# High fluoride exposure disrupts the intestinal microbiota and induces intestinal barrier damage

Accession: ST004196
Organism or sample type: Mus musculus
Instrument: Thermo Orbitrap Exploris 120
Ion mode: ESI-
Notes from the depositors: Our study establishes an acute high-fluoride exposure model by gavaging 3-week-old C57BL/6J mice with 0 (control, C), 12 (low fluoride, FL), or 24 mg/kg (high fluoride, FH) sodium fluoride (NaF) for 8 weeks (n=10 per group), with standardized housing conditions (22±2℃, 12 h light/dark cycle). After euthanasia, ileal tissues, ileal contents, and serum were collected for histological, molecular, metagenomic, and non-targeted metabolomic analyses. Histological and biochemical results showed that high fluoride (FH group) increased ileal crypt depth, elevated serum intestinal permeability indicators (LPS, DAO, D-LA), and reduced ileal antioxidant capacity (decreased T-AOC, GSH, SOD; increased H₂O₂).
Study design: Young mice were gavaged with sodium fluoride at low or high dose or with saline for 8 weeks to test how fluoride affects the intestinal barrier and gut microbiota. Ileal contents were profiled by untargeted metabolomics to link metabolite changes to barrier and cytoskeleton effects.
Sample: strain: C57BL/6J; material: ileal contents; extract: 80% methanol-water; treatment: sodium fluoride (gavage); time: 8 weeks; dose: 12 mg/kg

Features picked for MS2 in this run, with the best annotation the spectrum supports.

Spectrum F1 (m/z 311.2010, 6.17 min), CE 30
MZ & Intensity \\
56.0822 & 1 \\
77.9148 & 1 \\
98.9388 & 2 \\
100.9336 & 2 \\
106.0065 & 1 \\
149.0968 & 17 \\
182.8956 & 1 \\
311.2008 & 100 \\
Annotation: Ion C21H27O2-, likely [M-H]- of C21H28O2; structure open. Likely class: Benzene and substituted derivatives. Estimated probability 0.97.
Ranked candidates for C21H28O2 [M-H]-: 2-[(3,5-diethyl-2-hydroxyphenyl)methyl]-4,6-diethylphenol, CCc1cc(CC)c(O)c(Cc2cc(CC)cc(CC)c2O)c1, p=10%; 4-tert-butyl-2-[(5-tert-butyl-2-hydroxyphenyl)methyl]phenol, CC(C)(C)c1ccc(O)c(Cc2cc(C(C)(C)C)ccc2O)c1, p=7%; 2-tert-butyl-6-[(3-tert-butyl-2-hydroxyphenyl)methyl]phenol, CC(C)(C)c1cccc(Cc2cccc(C(C)(C)C)c2O)c1O, p=5%; 2-tert-butyl-4-[(3-tert-butyl-4-hydroxyphenyl)methyl]phenol, CC(C)(C)c1cc(Cc2ccc(O)c(C(C)(C)C)c2)ccc1O, p=4%; Cc1cc(O)c(C(C)C)cc1Cc1cc(C(C)C)c(O)cc1C, p=4%; something else, p=70%
Peak formulas, by exact mass: 149.0968 = C10H13O- loss of C11H14O; 311.2008 = precursor

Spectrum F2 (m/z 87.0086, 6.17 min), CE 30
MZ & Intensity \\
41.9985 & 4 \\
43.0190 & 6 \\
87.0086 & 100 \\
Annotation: Ion formula C3H3O3-; adduct and structure open. Estimated probability 1.00.
Peak formulas, by exact mass: 43.0190 = C2H3O- loss of CO2; 87.0086 = precursor

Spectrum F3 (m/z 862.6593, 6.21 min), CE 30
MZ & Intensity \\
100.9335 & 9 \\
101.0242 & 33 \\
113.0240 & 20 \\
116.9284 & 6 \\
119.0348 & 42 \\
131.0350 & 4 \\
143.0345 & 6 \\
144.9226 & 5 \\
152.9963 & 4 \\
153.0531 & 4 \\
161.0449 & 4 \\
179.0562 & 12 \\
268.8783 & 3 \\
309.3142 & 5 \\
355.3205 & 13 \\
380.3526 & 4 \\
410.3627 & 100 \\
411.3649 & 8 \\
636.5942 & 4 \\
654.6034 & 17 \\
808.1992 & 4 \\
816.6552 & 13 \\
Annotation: Ion formula C47H92NO12-; adduct and structure open. Estimated probability 0.98.
Peak formulas, by exact mass: 101.0242 = C4H5O3-; 113.0240 = C5H5O3-; 119.0348 = C4H7O4-; 131.0350 = C5H7O4-; 143.0345 = C6H7O4-; 179.0562 = C6H11O6-; 355.3205 = C22H43O3-; 410.3627 = C25H48NO3-; 654.6034 = C40H80NO5-; 816.6552 = C46H90NO10- loss of CH2O2

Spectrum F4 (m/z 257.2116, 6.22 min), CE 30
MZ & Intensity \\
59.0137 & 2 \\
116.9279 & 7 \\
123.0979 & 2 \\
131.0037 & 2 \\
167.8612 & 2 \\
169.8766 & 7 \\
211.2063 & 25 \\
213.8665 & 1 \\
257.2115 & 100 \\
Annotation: Ion formula C15H29O3-; adduct and structure open. Likely class: Fatty Acyls. Estimated probability 0.98.
Peak formulas, by exact mass: 59.0137 = C2H3O2- loss of C13H26O; 211.2063 = C14H27O- loss of CH2O2; 257.2115 = precursor

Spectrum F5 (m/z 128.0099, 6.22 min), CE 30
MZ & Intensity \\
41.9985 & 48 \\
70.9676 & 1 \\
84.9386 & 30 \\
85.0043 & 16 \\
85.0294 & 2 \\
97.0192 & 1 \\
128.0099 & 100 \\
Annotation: Ion formula C3H2N3O3-; adduct and structure open. Estimated probability 1.00.
Peak formulas, by exact mass: 41.9985 = CNO- loss of C2H2N2O2; 85.0043 = C2HN2O2- loss of HNCO; 128.0099 = precursor

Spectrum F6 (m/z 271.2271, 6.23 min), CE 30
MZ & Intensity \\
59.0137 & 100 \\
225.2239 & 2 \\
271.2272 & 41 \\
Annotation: Ion formula C16H31O3-; adduct and structure open. Likely class: Fatty Acyls. Estimated probability 1.00.
Peak formulas, by exact mass: 59.0137 = C2H3O2-; 271.2272 = precursor

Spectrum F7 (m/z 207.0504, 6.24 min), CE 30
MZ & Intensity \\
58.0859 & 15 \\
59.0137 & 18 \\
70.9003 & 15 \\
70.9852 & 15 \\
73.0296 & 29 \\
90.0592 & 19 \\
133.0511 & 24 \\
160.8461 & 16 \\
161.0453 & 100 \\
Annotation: Ion formula C7H11O7-; adduct and structure open. Estimated probability 1.00.
Peak formulas, by exact mass: 59.0137 = C2H3O2- loss of C5H8O5; 73.0296 = C3H5O2- loss of C4H6O5; 133.0511 = C5H9O4- loss of C2H2O3; 161.0453 = C6H9O5- loss of CH2O2

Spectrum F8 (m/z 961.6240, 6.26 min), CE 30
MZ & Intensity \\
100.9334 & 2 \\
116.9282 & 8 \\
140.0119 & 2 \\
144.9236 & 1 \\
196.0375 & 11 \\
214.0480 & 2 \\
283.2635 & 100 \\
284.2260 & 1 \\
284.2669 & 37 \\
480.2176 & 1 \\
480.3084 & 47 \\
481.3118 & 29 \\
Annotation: Ion formula C46H95N2O14P2-; adduct and structure open. Likely class: Glycerophospholipids. Estimated probability 0.91.
Peak formulas, by exact mass: 196.0375 = C5H11NO5P-; 283.2635 = C18H35O2-; 480.3084 = C23H47NO7P-
